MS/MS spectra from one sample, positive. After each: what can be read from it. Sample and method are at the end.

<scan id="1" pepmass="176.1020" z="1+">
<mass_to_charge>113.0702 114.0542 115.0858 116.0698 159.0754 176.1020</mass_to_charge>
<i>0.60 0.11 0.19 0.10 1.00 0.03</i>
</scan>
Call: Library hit: Citrulline; C6H13N3O3; [M+H]+; NC(CCCNC(N)=O)C(=O)O. Isomers are not excluded. Class: Organic acids and derivatives > Carboxylic acids and derivatives. Observed at 0.5 min.

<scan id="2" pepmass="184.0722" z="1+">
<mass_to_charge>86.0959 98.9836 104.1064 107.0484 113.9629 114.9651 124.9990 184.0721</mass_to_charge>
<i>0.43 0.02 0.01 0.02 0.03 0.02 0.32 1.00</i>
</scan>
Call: Fragment formulas: 124.9990 C2H6O4P+, 98.9836 H4O4P+, 86.0959 C5H12N+. [M]+ of C5H15NO4P: Phosphocholine, C[N+](C)(C)CCOP(=O)([O-])O. (p = 0.94). Observed at 0.5 min.
Structure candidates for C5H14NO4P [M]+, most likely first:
  Phosphocholine, C[N+](C)(C)CCOP(=O)([O-])O: 94%
  not listed: 6%

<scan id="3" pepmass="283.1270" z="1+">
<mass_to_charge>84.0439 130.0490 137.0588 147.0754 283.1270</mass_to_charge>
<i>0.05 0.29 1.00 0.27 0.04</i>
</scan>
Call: Ion C13H19N2O5+, likely [M+H]+ of C13H18N2O5; structure open. Likely class: Carboxylic acids and derivatives. (p = 1.00). Observed at 0.5 min.
Structure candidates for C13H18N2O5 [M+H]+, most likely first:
  COc1cc(CNC(CCC(N)=O)C(=O)O)ccc1O: 13%
  COc1cc(CNC(=O)CCC(N)C(=O)O)ccc1O (in silico): 6%
  not listed: 81%

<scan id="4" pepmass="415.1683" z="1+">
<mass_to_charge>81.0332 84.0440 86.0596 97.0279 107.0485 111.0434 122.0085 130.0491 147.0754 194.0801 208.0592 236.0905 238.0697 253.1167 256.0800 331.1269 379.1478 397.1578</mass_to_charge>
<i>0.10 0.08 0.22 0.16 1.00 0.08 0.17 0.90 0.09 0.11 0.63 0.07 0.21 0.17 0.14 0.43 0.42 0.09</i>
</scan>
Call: Fragment formulas: 208.0592 C10H10NO4+, 130.0491 C5H8NO3+, 107.0485 C7H7O+. Ion C18H27N2O9+, likely [M+H]+ of C18H26N2O9; structure open. Likely class: Carboxylic acids and derivatives. (p = 0.96). Observed at 0.5 min.

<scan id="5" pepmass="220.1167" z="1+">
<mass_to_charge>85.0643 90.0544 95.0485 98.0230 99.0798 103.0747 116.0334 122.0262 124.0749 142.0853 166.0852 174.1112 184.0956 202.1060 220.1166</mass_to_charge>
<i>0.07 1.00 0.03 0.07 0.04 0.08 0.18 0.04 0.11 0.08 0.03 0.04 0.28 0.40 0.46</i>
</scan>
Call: The precursor loses H2O (water) to 202.1060. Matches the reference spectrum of pantothenic acid. Formula C9H17NO5, ion [M+H]+, structure C(CNC(=O)C(O)C(C)(C)CO)C(=O)O. (Organic oxygen compounds / Organooxygen compounds). Observed at 0.5 min.

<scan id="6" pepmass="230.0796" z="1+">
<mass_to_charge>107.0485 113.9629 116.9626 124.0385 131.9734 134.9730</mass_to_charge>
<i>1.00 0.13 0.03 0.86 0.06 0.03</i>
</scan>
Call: Ion formula C13H12NO3+; adduct and structure open. (p = 0.92). Observed at 0.6 min.

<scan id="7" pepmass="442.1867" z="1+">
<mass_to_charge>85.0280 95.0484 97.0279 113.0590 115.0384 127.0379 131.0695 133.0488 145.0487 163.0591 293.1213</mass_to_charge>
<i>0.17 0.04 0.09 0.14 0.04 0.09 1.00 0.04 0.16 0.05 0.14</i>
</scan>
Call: Ion C17H32NO12+, likely [M+NH4]+ of C17H28O12; structure open. (p = 0.99). Observed at 0.6 min.

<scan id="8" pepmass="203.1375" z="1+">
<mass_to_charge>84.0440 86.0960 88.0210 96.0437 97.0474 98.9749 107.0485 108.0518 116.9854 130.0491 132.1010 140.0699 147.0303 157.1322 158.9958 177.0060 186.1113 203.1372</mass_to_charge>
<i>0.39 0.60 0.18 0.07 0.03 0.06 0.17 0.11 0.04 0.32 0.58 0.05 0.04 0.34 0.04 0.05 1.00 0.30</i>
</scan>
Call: Ion C9H19N2O3+, likely [M+H]+ of C9H18N2O3; structure open. (p = 0.87). Observed at 0.6 min.
Structure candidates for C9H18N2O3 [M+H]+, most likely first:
  H-Beta-Ala-Leu-OH, CC(C)CC(NC(=O)CCN)C(=O)O: 7%
  Ala-Leu, CC(C)CC(NC(=O)C(C)N)C(=O)O: 5%
  Ala-Ile, CCC(C)C(NC(=O)C(C)N)C(=O)O: 3%
  not listed: 85%

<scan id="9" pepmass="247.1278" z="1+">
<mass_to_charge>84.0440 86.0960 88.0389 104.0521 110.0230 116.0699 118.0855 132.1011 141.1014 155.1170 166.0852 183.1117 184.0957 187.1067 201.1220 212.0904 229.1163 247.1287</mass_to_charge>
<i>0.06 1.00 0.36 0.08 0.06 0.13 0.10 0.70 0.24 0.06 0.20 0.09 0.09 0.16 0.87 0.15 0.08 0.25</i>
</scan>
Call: Fragment formulas: 201.1220 C9H17N2O3+, 86.0960 C5H12N+. Level 3: C10H18N2O5 | [M+H]+ | aspartylleucine or isomer | CC(C)CC(NC(=O)C(N)CC(=O)O)C(=O)O. Compound class: Organic acids and derivatives / Carboxylic acids and derivatives. Observed at 0.6 min.

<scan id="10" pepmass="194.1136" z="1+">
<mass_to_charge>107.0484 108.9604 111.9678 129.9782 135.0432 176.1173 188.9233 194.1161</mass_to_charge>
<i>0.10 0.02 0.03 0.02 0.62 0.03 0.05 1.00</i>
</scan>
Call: Assigned ions: 135.0432 C8H7O2+, 107.0484 C7H7O+. Ion formula C11H16NO2+; adduct and structure open. (p = 0.91). Observed at 0.6 min.

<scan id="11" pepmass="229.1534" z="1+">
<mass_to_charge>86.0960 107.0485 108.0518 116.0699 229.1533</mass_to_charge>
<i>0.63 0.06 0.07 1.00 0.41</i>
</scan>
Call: Ion C11H21N2O3+, likely [M+H]+ of C11H20N2O3; structure open. Likely class: Carboxylic acids and derivatives. (p = 0.97). Observed at 0.6 min.

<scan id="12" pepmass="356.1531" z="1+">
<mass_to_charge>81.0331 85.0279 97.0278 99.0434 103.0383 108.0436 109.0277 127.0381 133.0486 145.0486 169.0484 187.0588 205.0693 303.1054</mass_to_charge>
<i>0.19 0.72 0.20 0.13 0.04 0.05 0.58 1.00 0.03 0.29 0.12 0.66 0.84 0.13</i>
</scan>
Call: Ion C13H26NO10+, likely [M+NH4]+ of C13H22O10; structure open. (p = 0.98). Observed at 0.6 min.

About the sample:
Source: Cucumis melo
Acquired on: Q Exactive
Sample: material: seed radicle; treatment: TasA
Data set: Bacterized roots 3 (missing samples)
Repository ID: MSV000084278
